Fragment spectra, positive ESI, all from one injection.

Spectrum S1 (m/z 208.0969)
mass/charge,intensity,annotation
84.960,238,
143.997,87,
148.076,64,C9H10NO+
149.060,83,C9H9O2+
162.092,231,C10H12NO+
190.086,999,C11H12NO2+
191.090,60,
191.118,67,
208.097,942,precursor
Assignment: Ion formula C11H14NO3+; adduct and structure open. Confidence 1.00. RT 0.7 min.

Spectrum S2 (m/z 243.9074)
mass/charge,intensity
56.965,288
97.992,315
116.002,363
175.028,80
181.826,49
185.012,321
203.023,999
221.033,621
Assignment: Unassigned. RT 0.8 min.

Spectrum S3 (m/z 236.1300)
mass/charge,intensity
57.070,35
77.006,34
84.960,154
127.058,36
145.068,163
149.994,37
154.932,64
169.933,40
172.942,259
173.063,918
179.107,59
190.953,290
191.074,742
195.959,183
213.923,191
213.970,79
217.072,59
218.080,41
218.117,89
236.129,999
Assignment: No confident match or formula. RT 0.9 min.

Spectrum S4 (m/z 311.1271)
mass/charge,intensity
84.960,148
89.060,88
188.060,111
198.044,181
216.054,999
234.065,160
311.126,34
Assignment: Unknown. RT 1.0 min.

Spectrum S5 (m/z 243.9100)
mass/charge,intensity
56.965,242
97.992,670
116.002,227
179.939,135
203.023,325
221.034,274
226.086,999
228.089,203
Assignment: Unassigned. RT 1.3 min.

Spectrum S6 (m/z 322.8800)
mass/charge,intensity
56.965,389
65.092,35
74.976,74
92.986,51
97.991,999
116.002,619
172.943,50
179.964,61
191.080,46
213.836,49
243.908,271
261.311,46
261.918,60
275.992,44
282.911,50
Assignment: No annotation. RT 1.3 min.

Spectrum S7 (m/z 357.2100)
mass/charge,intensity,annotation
57.034,71,C3H5O+
59.050,41,C3H7O+
87.044,65,C4H7O2+
89.060,999,C4H9O2+
101.060,181,C5H9O2+
103.039,181,C4H7O3+
124.076,81,
133.086,526,C6H13O3+
145.087,81,C7H13O3+
147.065,67,C6H11O4+
157.883,39,
195.122,45,
207.123,49,C9H19O5+
256.736,43,
Assignment: C15H33O9+; most likely C15H32O9 as [M+H]+. No structure assigned. Likely class: Glycerolipids. Confidence 0.96. RT 1.6 min.
Ranked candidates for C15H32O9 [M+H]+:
0.10 1,3-bis[2-[2-(2-hydroxyethoxy)ethoxy]ethoxy]propan-2-ol, OCCOCCOCCOCC(O)COCCOCCOCCO
0.07 OCCOCCOCCOCCOCC(O)COCCOCCO (in silico)
0.83 something else

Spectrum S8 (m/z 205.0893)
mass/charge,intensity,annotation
97.101,40,C7H13+
107.086,35,
109.101,60,C8H13+
125.042,34,
159.084,303,C8H15OS+
187.079,999,C9H15O2S+
188.082,52,
205.088,128,precursor
Assignment: Ion formula C9H17O3S+; adduct and structure open. Confidence 1.00. RT 1.6 min.

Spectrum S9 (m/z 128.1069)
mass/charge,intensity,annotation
55.018,18,C3H3O+
55.055,74,C4H7+
58.029,21,C2H4NO+
69.034,11,C4H5O+
69.070,138,C5H9+
71.086,18,C5H11+
81.034,18,
81.070,14,C6H9+
83.049,12,C5H7O+
83.086,255,C6H11+
84.960,11,
85.101,12,C6H13+
86.060,15,C4H8NO+
86.097,43,C5H12N+
86.956,25,
86.964,16,
100.024,12,
105.004,14,
109.029,44,
111.081,113,C7H11O+
111.117,22,
128.107,999,precursor
Assignment: Ion formula C7H14NO+; adduct and structure open. Confidence 1.00. RT 1.7 min.

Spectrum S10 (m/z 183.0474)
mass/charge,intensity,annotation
72.937,9,
103.054,9,C8H7+
111.044,12,C6H7O2+
113.964,92,
121.065,50,C8H9O+
127.021,12,C6H7OS+
131.049,28,C9H7O+
131.974,42,
132.057,61,C9H8O+•
133.065,12,C9H9O+
137.042,36,C8H9S+
139.021,62,C7H7OS+
141.959,15,
147.026,16,C9H7S+
150.014,72,C8H6OS+•
153.001,8,C7H5O2S+
155.016,174,C7H7O2S+
159.969,18,
165.037,182,C9H9OS+
166.045,165,C9H10OS+•
175.032,10,
183.048,999,precursor
Assignment: Ion formula C9H11O2S+; adduct and structure open. Confidence 0.93. RT 1.7 min.

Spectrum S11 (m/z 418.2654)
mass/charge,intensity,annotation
57.034,118,C3H5O+
87.044,75,C4H7O2+
89.060,999,C4H9O2+
101.060,273,C5H9O2+
133.086,619,C6H13O3+
145.086,243,C7H13O3+
151.097,61,C6H15O4+
163.096,44,C7H15O4+
177.112,95,C8H17O4+
189.112,43,C9H17O4+
195.123,75,C8H19O5+
207.123,58,C9H19O5+
401.238,219,C17H37O10+
Assignment: C17H40NO10+; most likely C17H36O10 as [M+NH4]+. No structure assigned. Likely class: Glycerolipids. Confidence 1.00. RT 1.7 min.
Ranked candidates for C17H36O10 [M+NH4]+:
0.08 OCCOCCOCCOCCOCCOCC(O)COCCOCCO (in silico)
0.07 OCCOCCOCCOCCOCC(O)COCCOCCOCCO (in silico)
0.85 something else

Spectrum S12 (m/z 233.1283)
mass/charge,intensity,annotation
159.092,26,C10H11N2+
187.123,120,C12H15N2+
215.118,483,C13H15N2O+
216.048,39,
216.121,24,
216.139,44,
233.129,999,precursor
Assignment: Ion formula C13H17N2O2+; adduct and structure open. Confidence 1.00. RT 1.8 min.

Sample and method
Source given for the study: environmental samples
Acquired on: Q Exactive
Study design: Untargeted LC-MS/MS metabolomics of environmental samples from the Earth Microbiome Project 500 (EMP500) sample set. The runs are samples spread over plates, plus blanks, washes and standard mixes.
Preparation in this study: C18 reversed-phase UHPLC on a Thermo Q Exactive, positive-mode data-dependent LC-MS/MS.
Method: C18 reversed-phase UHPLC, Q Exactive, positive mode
Project: EMP 500 Metabolomics
MassIVE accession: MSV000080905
